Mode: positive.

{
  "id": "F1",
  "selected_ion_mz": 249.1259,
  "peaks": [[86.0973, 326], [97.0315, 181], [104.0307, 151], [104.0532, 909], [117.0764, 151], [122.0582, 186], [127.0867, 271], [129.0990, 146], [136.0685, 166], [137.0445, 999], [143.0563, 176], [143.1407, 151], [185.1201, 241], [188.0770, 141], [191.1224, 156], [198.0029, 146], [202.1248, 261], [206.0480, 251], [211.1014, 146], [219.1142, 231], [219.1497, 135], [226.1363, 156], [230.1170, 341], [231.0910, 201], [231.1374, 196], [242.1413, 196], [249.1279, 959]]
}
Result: Unknown. Elutes at 1.4 min.

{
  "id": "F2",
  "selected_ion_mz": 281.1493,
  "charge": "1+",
  "peaks": [[84.0800, 56, "C5H10N+"], [86.0972, 47, "C5H12N+"], [87.0555, 32], [88.0397, 36], [101.0593, 36], [110.0697, 49], [116.0730, 49], [118.0796, 35], [119.0484, 70, "C8H7O+"], [120.0813, 69, "C8H10N+"], [136.0757, 999, "C8H10NO+"], [137.0769, 57], [143.1180, 42, "C7H15N2O+"], [147.1120, 33], [157.1356, 45], [166.0895, 68], [175.0880, 83], [182.0820, 107, "C9H12NO3+ (C5H9NO lost)"], [187.1048, 43], [194.0868, 34], [200.0688, 30], [217.1044, 36], [218.1538, 28], [219.0727, 34], [221.0946, 43], [232.1398, 34], [235.1081, 52, "C12H15N2O3+ (C2H6O lost)"], [235.1423, 71], [236.0979, 29], [236.1323, 40], [246.0744, 98], [246.1489, 28], [262.0919, 28], [263.1019, 111], [279.1369, 34], [281.1494, 626, "precursor"]]
}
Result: Ion C14H21N2O4+, likely [M+H]+ of C14H20N2O4; structure open. Class: Carboxylic acids and derivatives. Estimated probability 0.92. Elutes at 1.5 min.

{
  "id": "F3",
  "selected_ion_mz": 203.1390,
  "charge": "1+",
  "peaks": [[84.0811, 61, "C5H10N+"], [86.0964, 429, "C5H12N+"], [88.0422, 25], [96.0245, 21], [101.0996, 21], [108.0442, 22, "C6H6NO+ (C3H13NO2 lost)"], [114.0668, 43], [118.0851, 66], [123.1175, 21], [130.0490, 29, "C5H8NO3+ (C4H11N lost)"], [130.0981, 21], [132.0580, 26], [132.0812, 49, "C9H10N+ (H9NO3 lost)"], [132.1012, 417, "C6H14NO2+ (C3H5NO lost)"], [133.1087, 24], [134.0467, 23], [138.0558, 105], [141.1082, 28], [143.0157, 22], [156.0410, 29], [157.1344, 66, "C8H17N2O+ (CH2O2 lost)"], [159.1136, 61, "C7H15N2O2+ (C2H4O lost)"], [162.1038, 23], [167.1117, 32], [174.0459, 26], [175.0967, 31], [175.1258, 23], [182.0904, 26], [185.1245, 35], [186.0717, 35], [187.1102, 47], [188.0494, 23], [189.1290, 27], [190.0598, 21], [200.1250, 23], [203.1385, 999, "precursor"]]
}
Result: Ion C9H19N2O3+, likely [M+H]+ of C9H18N2O3; structure open. Estimated probability 0.92. Elutes at 0.4 min.
Ranked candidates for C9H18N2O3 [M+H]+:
Ala-Ile, CCC(C)C(NC(=O)C(C)N)C(=O)O: 22%
Ala-Leu, CC(C)CC(NC(=O)C(C)N)C(=O)O: 20%
H-Beta-Ala-Leu-OH, CC(C)CC(NC(=O)CCN)C(=O)O: 3%
none of these: 55%

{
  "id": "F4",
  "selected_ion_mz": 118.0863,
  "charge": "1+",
  "peaks": [[83.0494, 60, "C5H7O+ (H2O + NH3 lost)"], [100.0768, 109], [101.0603, 180, "C5H9O2+ (NH3 lost)"], [102.0641, 18], [105.0455, 26], [118.0867, 999, "precursor"]]
}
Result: Composition C5H12NO2+; not identified further. Estimated probability 1.00. Elutes at 0.4 min.

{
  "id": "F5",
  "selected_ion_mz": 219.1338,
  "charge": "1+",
  "peaks": [[86.0965, 69, "C5H12N+"], [90.0522, 130], [104.0760, 36], [108.0649, 20, "C3H10NO3+"], [110.0730, 39], [113.0569, 29], [130.0474, 32], [130.0844, 27], [132.0818, 36], [132.1023, 427, "C6H14NO2+ (C3H5NO2 lost)"], [133.1045, 39], [136.0759, 28, "C8H10NO+ (CH9NO3 lost)"], [145.0723, 35], [157.0099, 52], [158.0911, 24], [159.0903, 36], [164.0397, 41], [165.0178, 27], [171.0173, 34], [173.1321, 151], [174.1281, 32], [177.0094, 35], [184.1019, 115], [192.0642, 22], [195.0951, 35], [196.0663, 38], [200.0873, 35], [201.1231, 179, "C9H17N2O3+ (H2O lost)"], [202.0771, 52], [202.1089, 99], [203.1417, 46], [219.1339, 999, "precursor"]]
}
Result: Ion C9H19N2O4+, likely [M+H]+ of C9H18N2O4; structure open. Class: Carboxylic acids and derivatives. Estimated probability 0.91. Elutes at 1.0 min.
Ranked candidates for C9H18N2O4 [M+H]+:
Serylleucine, CC(C)CC(NC(=O)C(N)CO)C(=O)O: 14%
CC(C)CC(NC(=O)C(O)CN)C(=O)O: 9%
none of these: 77%

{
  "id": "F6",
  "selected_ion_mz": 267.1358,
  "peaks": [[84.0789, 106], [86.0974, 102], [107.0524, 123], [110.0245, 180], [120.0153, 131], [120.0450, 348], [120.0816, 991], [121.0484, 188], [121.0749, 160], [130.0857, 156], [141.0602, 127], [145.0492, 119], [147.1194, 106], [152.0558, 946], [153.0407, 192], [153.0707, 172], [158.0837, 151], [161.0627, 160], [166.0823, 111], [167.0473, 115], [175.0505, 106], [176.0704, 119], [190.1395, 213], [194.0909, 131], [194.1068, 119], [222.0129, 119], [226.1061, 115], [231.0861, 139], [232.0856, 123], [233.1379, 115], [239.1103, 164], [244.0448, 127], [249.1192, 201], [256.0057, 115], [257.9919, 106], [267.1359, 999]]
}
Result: Not annotated. Elutes at 0.8 min.

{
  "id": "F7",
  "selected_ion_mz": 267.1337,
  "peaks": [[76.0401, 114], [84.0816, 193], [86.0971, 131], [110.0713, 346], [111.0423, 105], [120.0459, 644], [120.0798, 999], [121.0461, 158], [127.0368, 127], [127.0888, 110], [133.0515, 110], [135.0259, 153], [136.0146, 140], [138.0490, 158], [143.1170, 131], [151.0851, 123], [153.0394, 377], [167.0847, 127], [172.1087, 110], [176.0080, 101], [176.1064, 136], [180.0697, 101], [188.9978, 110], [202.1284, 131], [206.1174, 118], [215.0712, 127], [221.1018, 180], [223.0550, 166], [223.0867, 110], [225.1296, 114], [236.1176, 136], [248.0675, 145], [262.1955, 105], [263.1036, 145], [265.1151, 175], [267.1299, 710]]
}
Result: Unknown. Elutes at 0.8 min.

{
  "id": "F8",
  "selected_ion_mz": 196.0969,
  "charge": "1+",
  "peaks": [[81.0331, 29], [84.0804, 63, "C5H10N+"], [87.0843, 41], [87.1014, 38], [89.0590, 38, "C4H9O2+"], [91.0553, 40], [94.0659, 31], [96.0459, 29], [97.0396, 34], [97.0786, 24], [120.0796, 140], [122.0581, 34], [127.0999, 50], [132.0788, 69], [135.0439, 46, "C8H7O2+ (C2H7NO lost)"], [136.0766, 530, "C8H10NO+ (C2H4O2 lost)"], [137.0606, 123, "C8H9O2+ (C2H5NO lost)"], [137.0802, 44], [149.9576, 26], [150.0550, 816, "C8H8NO2+ (C2H6O lost)"], [151.0504, 40], [151.1264, 35], [152.0687, 58], [160.0403, 36], [163.0902, 56], [172.1231, 36], [177.1066, 44], [179.0343, 28], [179.0692, 199], [190.1248, 55], [194.0644, 31], [196.0966, 999, "precursor"]]
}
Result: Ion C10H14NO3+, likely [M+H]+ of C10H13NO3; structure open. Estimated probability 0.90. Elutes at 1.5 min.

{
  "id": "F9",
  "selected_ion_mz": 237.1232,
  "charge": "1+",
  "peaks": [[86.1007, 33], [110.0264, 24], [120.0806, 999, "C8H10N+"], [121.0863, 73], [129.1019, 43, "C6H13N2O+"], [162.0671, 38], [166.0856, 120, "C9H12NO2+ (C3H5NO lost)"], [175.1195, 29], [190.0897, 62], [224.0677, 28], [228.1106, 23], [237.1227, 465, "precursor"]]
}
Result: Ion C12H17N2O3+, likely [M+H]+ of C12H16N2O3; structure open. Class: Carboxylic acids and derivatives. Estimated probability 0.94. Elutes at 1.4 min.
Ranked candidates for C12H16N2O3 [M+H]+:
Ala-phe, CC(N)C(=O)NC(Cc1ccccc1)C(=O)O: 30%
beta-Ala-Phe, NCCC(=O)NC(Cc1ccccc1)C(=O)O: 6%
none of these: 64%

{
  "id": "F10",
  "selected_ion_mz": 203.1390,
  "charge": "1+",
  "peaks": [[85.0628, 28], [86.0964, 376, "C5H12N+"], [87.0990, 68], [98.0245, 23, "C4H4NO2+"], [102.0529, 24], [104.0547, 23], [112.0769, 28], [114.0649, 41], [118.0881, 27], [132.0794, 40], [132.1014, 497, "C6H14NO2+ (C3H5NO lost)"], [133.0291, 23], [133.1073, 77], [140.1092, 24], [143.0560, 30], [145.1032, 26], [156.0631, 28], [157.1130, 29], [157.1329, 213, "C8H17N2O+ (CH2O2 lost)"], [158.0889, 27], [158.1380, 58], [159.0244, 38], [159.1162, 33], [170.0798, 35], [172.1072, 49], [175.1151, 44], [176.1199, 31], [179.1107, 29], [180.1140, 23], [185.0985, 23], [186.0867, 32], [186.1250, 26], [194.1169, 27], [200.1421, 26], [203.1387, 999, "precursor"]]
}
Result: Ion C9H19N2O3+, likely [M+H]+ of C9H18N2O3; structure open. Estimated probability 0.95. Elutes at 0.4 min.
Ranked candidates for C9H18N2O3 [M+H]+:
Ala-Leu, CC(C)CC(NC(=O)C(C)N)C(=O)O: 35%
Ala-Ile, CCC(C)C(NC(=O)C(C)N)C(=O)O: 19%
H-Beta-Ala-Leu-OH, CC(C)CC(NC(=O)CCN)C(=O)O: 4%
none of these: 42%

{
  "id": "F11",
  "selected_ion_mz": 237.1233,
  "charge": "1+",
  "peaks": [[86.0982, 142], [89.0604, 108], [103.0466, 99], [114.0555, 111, "C5H8NO2+"], [115.0424, 68], [116.0691, 68], [118.0630, 114], [120.0807, 999, "C8H10N+"], [121.0866, 96], [124.0363, 68], [124.1084, 68], [127.9992, 74], [129.1067, 77], [132.0790, 280], [134.0677, 99], [141.1039, 65], [142.0507, 77, "C6H8NO3+ (C6H9N lost)"], [142.0838, 89], [147.0289, 68], [149.0607, 145], [149.1024, 65], [153.0403, 71], [162.0413, 86], [166.0806, 367], [174.0926, 65], [175.1211, 157], [176.0462, 89], [179.0576, 71], [183.1237, 68], [189.1357, 99], [191.1252, 65], [192.1227, 65], [196.1010, 89], [218.0407, 68], [219.1482, 86], [237.1231, 435, "precursor"]]
}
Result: Composition C12H17N2O3+; not identified further. Class: Carboxylic acids and derivatives. Estimated probability 0.94. Elutes at 1.4 min.
Ranked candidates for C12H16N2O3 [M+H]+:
beta-Ala-Phe, NCCC(=O)NC(Cc1ccccc1)C(=O)O: 21%
Ala-phe, CC(N)C(=O)NC(Cc1ccccc1)C(=O)O: 15%
none of these: 64%

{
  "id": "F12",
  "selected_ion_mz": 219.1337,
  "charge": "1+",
  "peaks": [[84.0822, 16], [85.0651, 12, "C5H9O+"], [86.0966, 135, "C5H12N+"], [87.1004, 25], [90.0560, 23], [98.0688, 15], [104.0520, 64], [107.0819, 18, "C3H11N2O2+"], [113.0910, 17], [114.0661, 26], [116.0716, 13], [118.0863, 39, "C5H12NO2+"], [122.9522, 15], [128.1078, 22, "C7H14NO+ (C2H5NO3 lost)"], [129.0579, 12], [129.0977, 26], [130.0504, 25, "C5H8NO3+ (C4H11NO lost)"], [131.0739, 19, "C9H9N+•"], [132.1024, 167, "C6H14NO2+ (C3H5NO2 lost)"], [133.1026, 14], [134.1071, 13], [135.1003, 13], [148.0637, 14], [150.0599, 33], [172.0810, 19], [173.1294, 180, "C8H17N2O2+ (CH2O2 lost)"], [175.1222, 14], [180.9226, 12], [183.1008, 13], [196.0847, 13], [201.0778, 26], [201.1217, 69], [202.1193, 23], [216.1413, 13], [217.1376, 23], [219.1333, 999, "precursor"]]
}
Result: Ion C9H19N2O4+, likely [M+H]+ of C9H18N2O4; structure open. Class: Carboxylic acids and derivatives. Estimated probability 0.91. Elutes at 0.5 min.
Ranked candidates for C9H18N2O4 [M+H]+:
Serylleucine, CC(C)CC(NC(=O)C(N)CO)C(=O)O: 20%
CC(C)CC(NC(=O)C(O)CN)C(=O)O: 8%
none of these: 72%

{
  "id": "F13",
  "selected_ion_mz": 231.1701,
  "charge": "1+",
  "peaks": [[84.0462, 27], [86.0972, 486, "C5H12N+"], [88.0181, 14], [95.0499, 27, "C6H7O+"], [118.0849, 19], [126.0914, 16], [130.0863, 26, "C6H12NO2+"], [131.0281, 15], [132.1036, 80], [156.0803, 22], [163.0175, 19], [164.9472, 25], [169.0847, 16], [181.0239, 15], [184.1062, 16], [185.1430, 35], [185.1701, 35], [187.1444, 31, "C9H19N2O2+ (C2H4O lost)"], [194.1312, 21], [198.0675, 17], [198.0932, 17], [207.0511, 16], [207.1256, 24], [212.0037, 14], [212.9938, 16], [213.1659, 25], [214.8104, 21], [215.1384, 42, "C10H19N2O3+ (CH4 lost)"], [222.1149, 14], [229.1477, 24], [231.1703, 999, "precursor"]]
}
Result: Ion C11H23N2O3+, likely [M+H]+ of C11H22N2O3; structure open. Class: Carboxylic acids and derivatives. Estimated probability 0.91. Elutes at 1.4 min.

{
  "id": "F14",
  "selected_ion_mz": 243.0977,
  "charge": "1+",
  "peaks": [[87.0467, 58], [99.0456, 40], [101.0612, 58], [108.0432, 100], [110.0234, 36], [116.0693, 31], [117.0543, 257, "C5H9O3+"], [124.0374, 65], [127.0496, 999, "C5H7N2O2+"], [128.0441, 56], [128.0697, 49, "C6H10NO2+"], [133.0314, 36], [144.1086, 67], [151.0254, 40], [161.0977, 53], [163.0896, 44], [175.0286, 40], [179.1167, 58], [187.1501, 62], [189.9665, 38], [191.0554, 47], [193.0298, 40], [196.1030, 33], [198.1331, 40], [199.0592, 51, "C9H11O5+ (CH4N2 lost)"], [203.0370, 40], [203.1404, 36], [206.0685, 51], [206.1491, 47], [210.9203, 47], [216.1086, 49], [222.0295, 38], [224.0913, 35], [225.1572, 35], [227.1550, 38], [231.1512, 40]]
}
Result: Ion C10H15N2O5+, likely [M+H]+ of C10H14N2O5; structure open. Estimated probability 0.90. Elutes at 1.2 min.
Ranked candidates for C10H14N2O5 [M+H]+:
Thymidine, Cc1cn(C2CC(O)C(CO)O2)c(=O)[nH]c1=O: 19%
Cc1cn(C2OCC(O)C2CO)c(=O)nc1O: 3%
none of these: 78%

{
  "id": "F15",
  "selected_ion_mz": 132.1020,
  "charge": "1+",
  "peaks": [[86.0970, 872, "C5H12N+ (CH2O2 lost)"], [87.0991, 23], [90.0540, 24], [132.1026, 999, "precursor"]]
}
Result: Ion C6H14NO2+, likely [M+H]+ of C6H13NO2; structure open. Estimated probability 0.99. Elutes at 0.3 min.
Ranked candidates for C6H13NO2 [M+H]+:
2-(propylamino)propanoic acid, CCCNC(C)C(=O)O: 10%
Leucine, CC(C)CC(N)C(=O)O: 9%
none of these: 81%

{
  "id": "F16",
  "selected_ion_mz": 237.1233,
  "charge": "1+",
  "peaks": [[84.0801, 51, "C5H10N+"], [86.0962, 80, "C5H12N+"], [107.0464, 22], [115.0868, 33], [120.0810, 999, "C8H10N+"], [121.0511, 71], [121.0830, 88], [129.1024, 37], [132.0813, 37], [142.0862, 52, "C7H12NO2+ (C5H5NO lost)"], [147.0960, 22], [147.1138, 23], [148.0482, 23], [149.0524, 21], [156.0782, 33], [162.0927, 32], [166.0858, 267, "C9H12NO2+ (C3H5NO lost)"], [167.0845, 27], [174.0960, 34], [177.0979, 21], [181.1276, 30], [184.0753, 22], [190.0889, 88], [218.0876, 25], [220.0968, 30], [221.1059, 23], [237.1220, 629, "precursor"]]
}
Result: Ion C12H17N2O3+, likely [M+H]+ of C12H16N2O3; structure open. Class: Carboxylic acids and derivatives. Estimated probability 0.91. Elutes at 1.5 min.
Ranked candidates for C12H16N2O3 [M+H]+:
Ala-phe, CC(N)C(=O)NC(Cc1ccccc1)C(=O)O: 17%
none of these: 83%

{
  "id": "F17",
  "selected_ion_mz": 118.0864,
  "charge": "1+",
  "peaks": [[82.0660, 6], [83.0487, 20, "C5H7O+ (H2O + NH3 lost)"], [85.0486, 9], [87.0447, 8], [100.0755, 141, "C5H10NO+ (H2O lost)"], [101.0596, 197, "C5H9O2+ (NH3 lost)"], [102.0602, 10], [118.0860, 999, "precursor"]]
}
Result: Composition C5H12NO2+; not identified further. Estimated probability 1.00. Elutes at 0.3 min.

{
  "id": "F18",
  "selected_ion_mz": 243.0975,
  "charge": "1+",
  "peaks": [[86.0970, 87, "C5H12N+"], [99.0449, 46, "C5H7O2+"], [108.0445, 41, "C6H6NO+"], [110.0256, 31], [111.0264, 57], [114.0667, 107], [117.0383, 52], [117.0538, 224, "C5H9O3+"], [123.0428, 41], [123.0926, 57, "C7H11N2+"], [124.0756, 65, "C7H10NO+"], [127.0496, 999, "C5H7N2O2+"], [132.1037, 98], [153.0493, 56], [156.0219, 33], [156.1379, 46], [157.0690, 41], [158.0718, 43], [166.0913, 48], [173.0419, 37], [177.0797, 41], [180.0677, 54], [181.0553, 70], [185.0871, 35], [196.0877, 54], [196.1359, 39], [197.1284, 237], [198.0704, 33], [198.1179, 48], [206.0524, 74], [206.0862, 35], [217.1402, 48], [221.0159, 41], [225.0435, 57], [225.0948, 44], [243.0990, 85, "precursor"]]
}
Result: Ion C10H15N2O5+, likely [M+H]+ of C10H14N2O5; structure open. Estimated probability 0.90. Elutes at 1.1 min.
Ranked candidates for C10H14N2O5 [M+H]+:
Thymidine, Cc1cn(C2CC(O)C(CO)O2)c(=O)[nH]c1=O: 26%
Cc1cn(C2OCC(O)C2CO)c(=O)nc1O: 4%
Cc1cn(CC2COC(CO)O2)c(=O)[nH]c1=O: 4%
Cc1cn(C2COC(CO)OC2)c(=O)[nH]c1=O: 3%
none of these: 63%

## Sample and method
Sample origin: Mus musculus
MS platform: maXis
Material: cecum
Treatment: poly I:C, no Streptococcus
Dataset: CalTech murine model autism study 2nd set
